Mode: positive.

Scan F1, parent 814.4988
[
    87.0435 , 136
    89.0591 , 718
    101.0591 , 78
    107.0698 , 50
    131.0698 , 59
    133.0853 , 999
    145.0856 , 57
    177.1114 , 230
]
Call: C35H76NO19+; most likely C35H72O19 as [M+NH4]+. No structure assigned. Confidence 0.90. Observed at 265 s.
Chance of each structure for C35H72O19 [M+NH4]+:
- OCCOCCOCCOCCOCCOCCOCCOCCOCCOCCOCCOCCOCCOCCOCCOCCOCC(O)CO (in silico), p=0.08
- OCCOCCOCCOCCOCC(COCCOCCOCCO)(COCCOCCOCCOCCO)COCCOCCOCCOCCO, p=0.05
- other, p=0.87
Peaks:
- 177.1114 C8H17O4+
- 145.0856 C7H13O3+
- 133.0853 C6H13O3+
- 131.0698 C6H11O3+
- 107.0698 C4H11O3+
- 101.0591 C5H9O2+
- 89.0591 C4H9O2+
- 87.0435 C4H7O2+

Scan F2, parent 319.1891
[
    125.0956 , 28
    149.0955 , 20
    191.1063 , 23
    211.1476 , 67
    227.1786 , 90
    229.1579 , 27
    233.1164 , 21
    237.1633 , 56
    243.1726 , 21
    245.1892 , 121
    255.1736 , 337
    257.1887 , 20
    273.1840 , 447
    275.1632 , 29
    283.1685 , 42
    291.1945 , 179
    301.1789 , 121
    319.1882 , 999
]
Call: Ion formula C19H27O4+; adduct and structure open. Confidence 1.00. Observed at 446 s.
Peaks:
- 319.1882 C19H27O4+ (precursor)
- 301.1789 C19H25O3+
- 291.1945 C18H27O3+
- 283.1685 C19H23O2+
- 275.1632 C17H23O3+
- 273.1840 C18H25O2+
- 257.1887 C18H25O+
- 255.1736 C18H23O+
- 245.1892 C17H25O+
- 243.1726 C17H23O+
- 237.1633 C18H21+
- 233.1164 C14H17O3+
- 229.1579 C16H21O+
- 227.1786 C17H23+
- 211.1476 C16H19+
- 191.1063 C12H15O2+
- 149.0955 C10H13O+
- 125.0956 C8H13O+

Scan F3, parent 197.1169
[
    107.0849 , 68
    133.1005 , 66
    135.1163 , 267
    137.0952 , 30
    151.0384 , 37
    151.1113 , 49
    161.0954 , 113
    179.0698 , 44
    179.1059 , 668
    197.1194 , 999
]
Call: Unassigned. Observed at 261 s.

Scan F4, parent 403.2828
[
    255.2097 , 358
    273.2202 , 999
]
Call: Ion formula C25H39O4+; adduct and structure open. Confidence 0.99. Observed at 381 s.
Peaks:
- 273.2202 C19H29O+
- 255.2097 C19H27+

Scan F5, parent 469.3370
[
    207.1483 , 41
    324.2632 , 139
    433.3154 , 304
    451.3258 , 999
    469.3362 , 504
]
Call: C24H45N4O5+; most likely C24H44N4O5 as [M+H]+. No structure assigned. Likely class: Lactams. Confidence 0.97. Observed at 207 s.
Peaks:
- 469.3362 C24H45N4O5+ (precursor)
- 451.3258 C24H43N4O4+
- 433.3154 C24H41N4O3+
- 324.2632 C18H34N3O2+
- 207.1483 C12H19N2O+

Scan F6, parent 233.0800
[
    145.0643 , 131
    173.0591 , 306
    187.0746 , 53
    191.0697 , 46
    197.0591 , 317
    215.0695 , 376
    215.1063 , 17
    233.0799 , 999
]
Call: Ion formula C13H13O4+; adduct and structure open. Confidence 1.00. Observed at 340 s.
Peaks:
- 233.0799 C13H13O4+ (precursor)
- 215.0695 C13H11O3+
- 197.0591 C13H9O2+
- 191.0697 C11H11O3+
- 187.0746 C12H11O2+
- 173.0591 C11H9O2+
- 145.0643 C10H9O+

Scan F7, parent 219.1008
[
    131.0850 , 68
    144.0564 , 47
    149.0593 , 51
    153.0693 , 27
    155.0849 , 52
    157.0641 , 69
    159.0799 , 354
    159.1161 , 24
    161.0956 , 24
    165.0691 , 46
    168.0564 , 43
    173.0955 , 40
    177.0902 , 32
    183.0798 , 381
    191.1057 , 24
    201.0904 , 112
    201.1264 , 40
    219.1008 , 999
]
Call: C13H15O3+; most likely C13H14O3 as [M+H]+. No structure assigned. Confidence 0.86. Observed at 314 s.
Chance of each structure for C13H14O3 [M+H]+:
- Bitalin a, C=C(CO)C1Cc2cc(C(C)=O)ccc2O1, p=0.14
- other, p=0.86
Peaks:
- 219.1008 C13H15O3+ (precursor)
- 201.0904 C13H13O2+
- 191.1057 C12H15O2+
- 183.0798 C13H11O+
- 177.0902 C11H13O2+
- 173.0955 C12H13O+
- 168.0564 C12H8O+•
- 165.0691 C13H9+
- 161.0956 C11H13O+
- 159.0799 C11H11O+
- 157.0641 C11H9O+
- 155.0849 C12H11+
- 153.0693 C12H9+
- 149.0593 C9H9O2+
- 144.0564 C10H8O+•
- 131.0850 C10H11+

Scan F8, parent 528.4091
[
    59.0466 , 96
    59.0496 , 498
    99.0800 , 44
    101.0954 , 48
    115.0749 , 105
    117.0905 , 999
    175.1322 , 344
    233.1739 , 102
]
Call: C26H58NO9+; most likely C26H54O9 as [M+NH4]+. No structure assigned. Likely class: Organooxygen compounds. Confidence 0.95. Observed at 430 s.
Chance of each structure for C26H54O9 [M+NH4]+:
- CCOC(C)COC(C)COC(C)COC(C)COC(C)COC(C)COC(C)COC(C)CO, p=0.39
- CCOCC(C)OCC(C)OCC(C)OCC(C)OCC(C)OCC(C)OCC(C)OCC(C)O, p=0.30
- other, p=0.31
Peaks:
- 233.1739 C12H25O4+
- 175.1322 C9H19O3+
- 117.0905 C6H13O2+
- 115.0749 C6H11O2+
- 101.0954 C6H13O+
- 99.0800 C6H11O+
- 59.0496 C3H7O+

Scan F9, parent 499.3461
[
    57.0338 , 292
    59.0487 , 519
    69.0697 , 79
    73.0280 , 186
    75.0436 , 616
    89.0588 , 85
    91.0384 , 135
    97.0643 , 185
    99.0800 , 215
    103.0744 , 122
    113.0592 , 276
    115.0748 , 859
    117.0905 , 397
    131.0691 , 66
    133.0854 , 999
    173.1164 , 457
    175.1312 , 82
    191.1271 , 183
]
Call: Ion formula C24H51O10+; adduct and structure open. Confidence 0.97. Observed at 360 s.
Peaks:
- 191.1271 C9H19O4+
- 175.1312 C9H19O3+
- 173.1164 C9H17O3+
- 133.0854 C6H13O3+
- 131.0691 C6H11O3+
- 117.0905 C6H13O2+
- 115.0748 C6H11O2+
- 113.0592 C6H9O2+
- 103.0744 C5H11O2+
- 99.0800 C6H11O+
- 97.0643 C6H9O+
- 91.0384 C3H7O3+
- 89.0588 C4H9O2+
- 75.0436 C3H7O2+
- 73.0280 C3H5O2+
- 69.0697 C5H9+
- 59.0487 C3H7O+
- 57.0338 C3H5O+

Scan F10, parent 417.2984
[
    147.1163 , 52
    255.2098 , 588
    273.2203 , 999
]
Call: Level 4: C26H41O4+. Observed at 407 s.
Peaks:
- 273.2203 C19H29O+
- 255.2098 C19H27+
- 147.1163 C11H15+

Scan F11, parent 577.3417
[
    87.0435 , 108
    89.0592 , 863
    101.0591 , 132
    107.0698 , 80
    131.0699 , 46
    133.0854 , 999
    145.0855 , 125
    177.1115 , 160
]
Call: Ion formula C25H53O14+; adduct and structure open. Confidence 0.95. Observed at 227 s.
Peaks:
- 177.1115 C8H17O4+
- 145.0855 C7H13O3+
- 133.0854 C6H13O3+
- 131.0699 C6H11O3+
- 107.0698 C4H11O3+
- 101.0591 C5H9O2+
- 89.0592 C4H9O2+
- 87.0435 C4H7O2+

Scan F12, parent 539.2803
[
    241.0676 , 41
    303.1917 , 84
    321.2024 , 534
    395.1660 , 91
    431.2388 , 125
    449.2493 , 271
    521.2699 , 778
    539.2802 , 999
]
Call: C26H44NaO10+; most likely C26H44O10 as [M+Na]+. No structure assigned. Confidence 0.99. Observed at 482 s.
Peaks:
- 539.2802 C26H44NaO10+ (precursor)
- 521.2699 C26H42NaO9+
- 449.2493 C23H38NaO7+
- 431.2388 C23H36NaO6+
- 395.1660 C18H28NaO8+
- 321.2024 C17H30NaO4+
- 303.1917 C17H28NaO3+
- 241.0676 C9H14NaO6+

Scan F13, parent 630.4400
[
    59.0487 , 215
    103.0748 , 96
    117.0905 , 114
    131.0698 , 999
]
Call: C30H64NO12+; most likely C30H60O12 as [M+NH4]+. No structure assigned. Confidence 0.95. Observed at 499 s.
Chance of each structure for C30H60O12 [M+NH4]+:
- CC(O)COC(C)COC(C)COC(C)COC(C)COC(C)COC(C)COC(C)COC(C)COC(C)C(=O)O (in silico), p=0.11
- CC(O)COC(C)COC(C)COC(C)COC(C)COC(C)COC(C)COC(C)COC(C)COCCC(=O)O, p=0.04
- other, p=0.85
Peaks:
- 131.0698 C6H11O3+
- 117.0905 C6H13O2+
- 103.0748 C5H11O2+
- 59.0487 C3H7O+

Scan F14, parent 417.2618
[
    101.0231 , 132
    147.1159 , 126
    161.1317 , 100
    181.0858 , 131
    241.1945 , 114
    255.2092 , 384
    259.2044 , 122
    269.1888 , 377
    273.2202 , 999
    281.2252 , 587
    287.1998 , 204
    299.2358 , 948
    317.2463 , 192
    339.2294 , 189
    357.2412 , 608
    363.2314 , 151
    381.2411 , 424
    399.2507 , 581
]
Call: Ion formula C25H37O5+; adduct and structure open. Confidence 1.00. Observed at 476 s.
Peaks:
- 399.2507 C25H35O4+
- 381.2411 C25H33O3+
- 363.2314 C25H31O2+
- 357.2412 C23H33O3+
- 339.2294 C23H31O2+
- 317.2463 C21H33O2+
- 299.2358 C21H31O+
- 287.1998 C19H27O2+
- 281.2252 C21H29+
- 273.2202 C19H29O+
- 269.1888 C19H25O+
- 259.2044 C18H27O+
- 255.2092 C19H27+
- 241.1945 C18H25+
- 181.0858 C10H13O3+
- 161.1317 C12H17+
- 147.1159 C11H15+
- 101.0231 C4H5O3+

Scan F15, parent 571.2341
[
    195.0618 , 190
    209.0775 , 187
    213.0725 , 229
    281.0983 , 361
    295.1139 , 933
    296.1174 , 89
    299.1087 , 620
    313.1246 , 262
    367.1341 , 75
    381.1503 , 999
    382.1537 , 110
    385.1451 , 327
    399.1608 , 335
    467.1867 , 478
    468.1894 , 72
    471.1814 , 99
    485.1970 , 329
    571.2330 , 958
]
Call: C25H40NaO13+; most likely C25H40O13 as [M+Na]+. No structure assigned. Likely class: Carboxylic acids and derivatives. Confidence 0.95. Observed at 452 s.
Chance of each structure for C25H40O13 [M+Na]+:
- COC(=O)CC(C)OC(=O)CC(C)OC(=O)CC(C)OC(=O)CC(C)OC(=O)CC(C)OC(=O)CC(C)O (in silico), p=0.18
- CCC(O)C(=O)OC(CC)C(=O)OC(CC)C(=O)OC(CC)C(=O)OC(CC)C(=O)OC(CC)C(=O)OC, p=0.04
- other, p=0.78
Peaks:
- 571.2330 C25H40NaO13+ (precursor)
- 485.1970 C21H34NaO11+
- 471.1814 C20H32NaO11+
- 467.1867 C21H32NaO10+
- 399.1608 C17H28NaO9+
- 385.1451 C16H26NaO9+
- 381.1503 C17H26NaO8+
- 367.1341 C16H24NaO8+
- 313.1246 C13H22NaO7+
- 299.1087 C12H20NaO7+
- 295.1139 C13H20NaO6+
- 281.0983 C12H18NaO6+
- 213.0725 C8H14NaO5+
- 209.0775 C9H14NaO4+
- 195.0618 C8H12NaO4+

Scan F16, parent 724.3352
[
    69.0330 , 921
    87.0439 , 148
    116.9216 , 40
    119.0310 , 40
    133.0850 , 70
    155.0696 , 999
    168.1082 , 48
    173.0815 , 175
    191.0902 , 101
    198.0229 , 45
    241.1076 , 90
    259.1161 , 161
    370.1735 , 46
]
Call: C32H54NO17+; most likely C32H50O17 as [M+NH4]+. No structure assigned. Likely class: Carboxylic acids and derivatives. Confidence 0.94. Observed at 494 s.
Chance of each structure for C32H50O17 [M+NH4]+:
- CC(O)CC(=O)OC(C)CC(=O)OC(C)CC(=O)OC(C)CC(=O)OC(C)CC(=O)OC(C)CC(=O)OC(C)CC(=O)OC(C)CC(=O)O (in silico), p=0.23
- other, p=0.77
Peaks:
- 259.1161 C12H19O6+
- 198.0229 C4H8NO8+
- 191.0902 C8H15O5+
- 155.0696 C8H11O3+
- 133.0850 C6H13O3+
- 87.0439 C4H7O2+
- 69.0330 C4H5O+

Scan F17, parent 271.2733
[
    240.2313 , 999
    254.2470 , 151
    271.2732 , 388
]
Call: C16H35N2O+; most likely C16H34N2O as [M+H]+. No structure assigned. Confidence 1.00. Observed at 451 s.
Chance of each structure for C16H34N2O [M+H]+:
- N-[3-(methylamino)propyl]dodecanamide, CCCCCCCCCCCC(=O)NCCCNC, p=0.39
- other, p=0.61
Peaks:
- 271.2732 C16H35N2O+ (precursor)
- 254.2470 C16H32NO+
- 240.2313 C15H30NO+

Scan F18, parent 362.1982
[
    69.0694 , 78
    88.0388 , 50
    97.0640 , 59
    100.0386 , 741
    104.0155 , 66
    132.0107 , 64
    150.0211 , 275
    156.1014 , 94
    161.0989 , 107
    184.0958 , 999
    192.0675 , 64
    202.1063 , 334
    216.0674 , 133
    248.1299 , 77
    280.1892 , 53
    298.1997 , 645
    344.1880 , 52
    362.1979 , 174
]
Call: Ion formula probably C17H32NO5S+. Confidence 0.81. Observed at 327 s.
Peaks:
- 362.1979 C17H32NO5S+ (precursor)
- 344.1880 C17H30NO4S+
- 298.1997 C16H28NO4+
- 280.1892 C16H26NO3+
- 248.1299 C11H22NO3S+
- 216.0674 C9H14NO3S+
- 202.1063 C9H16NO4+
- 192.0675 C7H14NO3S+
- 184.0958 C9H14NO3+
- 161.0989 C8H17OS+
- 156.1014 C8H14NO2+
- 150.0211 C4H8NO3S+
- 132.0107 C4H6NO2S+
- 104.0155 C3H6NOS+
- 100.0386 C4H6NO2+
- 97.0640 C6H9O+
- 88.0388 C3H6NO2+
- 69.0694 C5H9+

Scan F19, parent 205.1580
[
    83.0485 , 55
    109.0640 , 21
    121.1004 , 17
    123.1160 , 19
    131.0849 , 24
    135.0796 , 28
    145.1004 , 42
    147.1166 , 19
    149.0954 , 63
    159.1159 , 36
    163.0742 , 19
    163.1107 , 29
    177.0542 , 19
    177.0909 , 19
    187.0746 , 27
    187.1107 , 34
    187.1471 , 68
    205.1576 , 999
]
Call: Ion formula C14H21O+; adduct and structure open. Confidence 1.00. Observed at 398 s.
Peaks:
- 205.1576 C14H21O+ (precursor)
- 187.1471 C14H19+
- 163.1107 C11H15O+
- 159.1159 C12H15+
- 149.0954 C10H13O+
- 147.1166 C11H15+
- 145.1004 C11H13+
- 135.0796 C9H11O+
- 131.0849 C10H11+
- 123.1160 C9H15+
- 121.1004 C9H13+
- 109.0640 C7H9O+
- 83.0485 C5H7O+

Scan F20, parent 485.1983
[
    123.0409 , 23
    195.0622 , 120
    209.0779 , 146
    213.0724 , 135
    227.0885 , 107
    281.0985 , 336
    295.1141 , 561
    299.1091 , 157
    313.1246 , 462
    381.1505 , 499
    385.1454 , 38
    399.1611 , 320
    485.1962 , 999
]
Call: C21H34NaO11+; most likely C21H34O11 as [M+Na]+. No structure assigned. Likely class: Carboxylic acids and derivatives. Confidence 1.00. Observed at 412 s.
Chance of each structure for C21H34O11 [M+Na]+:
- COC(=O)CC(C)OC(=O)CC(C)OC(=O)CC(C)OC(=O)CC(C)OC(=O)CC(C)O (in silico), p=0.20
- other, p=0.80
Peaks:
- 485.1962 C21H34NaO11+ (precursor)
- 399.1611 C17H28NaO9+
- 385.1454 C16H26NaO9+
- 381.1505 C17H26NaO8+
- 313.1246 C13H22NaO7+
- 299.1091 C12H20NaO7+
- 295.1141 C13H20NaO6+
- 281.0985 C12H18NaO6+
- 227.0885 C9H16NaO5+
- 213.0724 C8H14NaO5+
- 209.0779 C9H14NaO4+
- 195.0622 C8H12NaO4+
- 123.0409 C5H8NaO2+

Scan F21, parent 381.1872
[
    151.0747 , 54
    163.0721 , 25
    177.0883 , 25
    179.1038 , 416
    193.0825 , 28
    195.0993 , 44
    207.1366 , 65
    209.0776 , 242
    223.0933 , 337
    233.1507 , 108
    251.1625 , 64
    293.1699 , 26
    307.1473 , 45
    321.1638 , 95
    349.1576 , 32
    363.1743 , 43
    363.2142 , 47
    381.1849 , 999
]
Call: C18H30NaO7+; most likely C18H30O7 as [M+Na]+. No structure assigned. Confidence 0.94. Observed at 380 s.
Peaks:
- 381.1849 C18H30NaO7+ (precursor)
- 293.1699 C15H26NaO4+
- 251.1625 C15H23O3+
- 233.1507 C13H22NaO2+
- 223.0933 C10H16NaO4+
- 209.0776 C9H14NaO4+
- 207.1366 C13H19O2+
- 195.0993 C9H16NaO3+
- 193.0825 C9H14NaO3+
- 179.1038 C9H16NaO2+
- 177.0883 C9H14NaO2+
- 163.0721 C8H12NaO2+
- 151.0747 C9H11O2+

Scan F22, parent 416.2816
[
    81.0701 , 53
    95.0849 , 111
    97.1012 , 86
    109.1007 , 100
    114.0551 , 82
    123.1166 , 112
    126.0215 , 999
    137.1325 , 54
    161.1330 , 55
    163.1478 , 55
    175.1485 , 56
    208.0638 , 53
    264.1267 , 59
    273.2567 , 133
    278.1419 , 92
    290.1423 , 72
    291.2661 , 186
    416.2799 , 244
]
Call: Ion formula C22H42NO4S+; adduct and structure open. Confidence 1.00. Observed at 435 s.
Peaks:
- 416.2799 C22H42NO4S+ (precursor)
- 291.2661 C20H35O+
- 278.1419 C12H24NO4S+
- 273.2567 C20H33+
- 208.0638 C7H14NO4S+
- 163.1478 C12H19+
- 137.1325 C10H17+
- 126.0215 C2H8NO3S+
- 123.1166 C9H15+
- 114.0551 C5H8NO2+
- 109.1007 C8H13+
- 97.1012 C7H13+
- 95.0849 C7H11+
- 81.0701 C6H9+

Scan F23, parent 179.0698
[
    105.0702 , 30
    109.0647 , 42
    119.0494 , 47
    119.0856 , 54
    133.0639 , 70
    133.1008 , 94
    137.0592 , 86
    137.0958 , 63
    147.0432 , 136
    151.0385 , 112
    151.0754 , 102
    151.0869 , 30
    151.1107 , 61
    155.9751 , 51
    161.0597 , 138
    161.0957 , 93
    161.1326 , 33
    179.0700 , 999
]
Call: Ion formula C10H11O3+; adduct and structure open. Confidence 1.00. Observed at 97 s.
Chance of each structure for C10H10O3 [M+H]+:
- 3-(3-hydroxy-4-methoxyphenyl)prop-2-enal, COc1ccc(C=CC=O)cc1O, p=0.04
- Coniferyl aldehyde, COc1cc(C=CC=O)ccc1O, p=0.04
- Osmundacetone, CC(=O)C=Cc1ccc(O)c(O)c1, p=0.04
- other, p=0.88
Peaks:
- 179.0700 C10H11O3+ (precursor)
- 161.0597 C10H9O2+
- 151.0754 C9H11O2+
- 151.0385 C8H7O3+
- 147.0432 C9H7O2+
- 137.0592 C8H9O2+
- 133.0639 C9H9O+
- 119.0494 C8H7O+
- 109.0647 C7H9O+
- 105.0702 C8H9+

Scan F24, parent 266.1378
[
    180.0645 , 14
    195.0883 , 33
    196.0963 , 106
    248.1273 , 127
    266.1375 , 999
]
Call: Ion formula C14H20NO4+; adduct and structure open. Confidence 0.99. Observed at 206 s.
Peaks:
- 266.1375 C14H20NO4+ (precursor)
- 248.1273 C14H18NO3+
- 196.0963 C10H14NO3+
- 195.0883 C10H13NO3+•
- 180.0645 C9H10NO3+

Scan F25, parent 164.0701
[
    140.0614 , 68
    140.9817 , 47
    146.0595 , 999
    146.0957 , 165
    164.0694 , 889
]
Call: Ion formula C9H10NO2+; adduct and structure open. Confidence 0.99. Observed at 126 s.
Chance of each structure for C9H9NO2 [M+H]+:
- 3-hydroxy-3-methyloxindole, CC1(O)C(=O)Nc2ccccc21, p=0.22
- other, p=0.78
Peaks:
- 164.0694 C9H10NO2+ (precursor)
- 146.0595 C9H8NO+

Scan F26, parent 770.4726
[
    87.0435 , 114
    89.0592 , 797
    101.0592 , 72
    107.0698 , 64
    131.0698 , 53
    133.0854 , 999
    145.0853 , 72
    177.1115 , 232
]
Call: C33H72NO18+; most likely C33H68O18 as [M+NH4]+. No structure assigned. Confidence 0.90. Observed at 256 s.
Chance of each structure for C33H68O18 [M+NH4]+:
- OCCOCCOCCOCCOCCOCC(COCCOCCOCCOCCOCCO)OCCOCCOCCOCCOCCO, p=0.13
- other, p=0.87
Peaks:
- 177.1115 C8H17O4+
- 145.0853 C7H13O3+
- 133.0854 C6H13O3+
- 131.0698 C6H11O3+
- 107.0698 C4H11O3+
- 101.0592 C5H9O2+
- 89.0592 C4H9O2+
- 87.0435 C4H7O2+

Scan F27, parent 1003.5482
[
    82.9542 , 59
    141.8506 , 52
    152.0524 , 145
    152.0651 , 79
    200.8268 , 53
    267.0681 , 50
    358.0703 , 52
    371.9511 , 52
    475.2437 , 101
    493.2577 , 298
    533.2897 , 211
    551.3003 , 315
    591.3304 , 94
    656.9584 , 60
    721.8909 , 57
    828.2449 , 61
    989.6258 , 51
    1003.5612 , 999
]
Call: Unassigned. Observed at 336 s.

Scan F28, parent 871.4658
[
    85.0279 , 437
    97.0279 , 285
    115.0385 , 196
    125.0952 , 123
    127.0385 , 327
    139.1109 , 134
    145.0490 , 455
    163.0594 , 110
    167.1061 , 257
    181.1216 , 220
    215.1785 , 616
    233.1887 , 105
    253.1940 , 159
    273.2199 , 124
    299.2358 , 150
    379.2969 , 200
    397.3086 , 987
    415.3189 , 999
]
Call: Ion formula C44H71O17+; adduct and structure open. Confidence 1.00. Observed at 356 s.
Peaks:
- 415.3189 C27H43O3+
- 397.3086 C27H41O2+
- 379.2969 C27H39O+
- 299.2358 C21H31O+
- 273.2199 C19H29O+
- 253.1940 C19H25+
- 233.1887 C16H25O+
- 215.1785 C16H23+
- 181.1216 C11H17O2+
- 167.1061 C10H15O2+
- 163.0594 C6H11O5+
- 145.0490 C6H9O4+
- 139.1109 C9H15O+
- 127.0385 C6H7O3+
- 125.0952 C8H13O+
- 115.0385 C5H7O3+
- 97.0279 C5H5O2+
- 85.0279 C4H5O2+

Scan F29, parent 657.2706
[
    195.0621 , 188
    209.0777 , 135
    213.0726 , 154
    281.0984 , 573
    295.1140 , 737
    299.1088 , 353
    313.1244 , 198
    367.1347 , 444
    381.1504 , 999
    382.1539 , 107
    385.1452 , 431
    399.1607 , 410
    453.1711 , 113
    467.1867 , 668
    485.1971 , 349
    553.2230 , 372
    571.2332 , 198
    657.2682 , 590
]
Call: C29H46NaO15+; most likely C29H46O15 as [M+Na]+. No structure assigned. Likely class: Carboxylic acids and derivatives. Confidence 0.96. Observed at 487 s.
Chance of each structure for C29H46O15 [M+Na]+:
- COC(=O)CC(C)OC(=O)CC(C)OC(=O)CC(C)OC(=O)CC(C)OC(=O)CC(C)OC(=O)CC(C)OC(=O)CC(C)O (in silico), p=0.18
- other, p=0.82
Peaks:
- 657.2682 C29H46NaO15+ (precursor)
- 571.2332 C25H40NaO13+
- 553.2230 C25H38NaO12+
- 485.1971 C21H34NaO11+
- 467.1867 C21H32NaO10+
- 453.1711 C20H30NaO10+
- 399.1607 C17H28NaO9+
- 385.1452 C16H26NaO9+
- 381.1504 C17H26NaO8+
- 367.1347 C16H24NaO8+
- 313.1244 C13H22NaO7+
- 299.1088 C12H20NaO7+
- 295.1140 C13H20NaO6+
- 281.0984 C12H18NaO6+
- 213.0726 C8H14NaO5+
- 209.0777 C9H14NaO4+
- 195.0621 C8H12NaO4+

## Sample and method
Source given for the study: environmental samples
Mass spectrometer: LTQ Orbitrap Elite
Material: sea spray aerosol on filter
Study: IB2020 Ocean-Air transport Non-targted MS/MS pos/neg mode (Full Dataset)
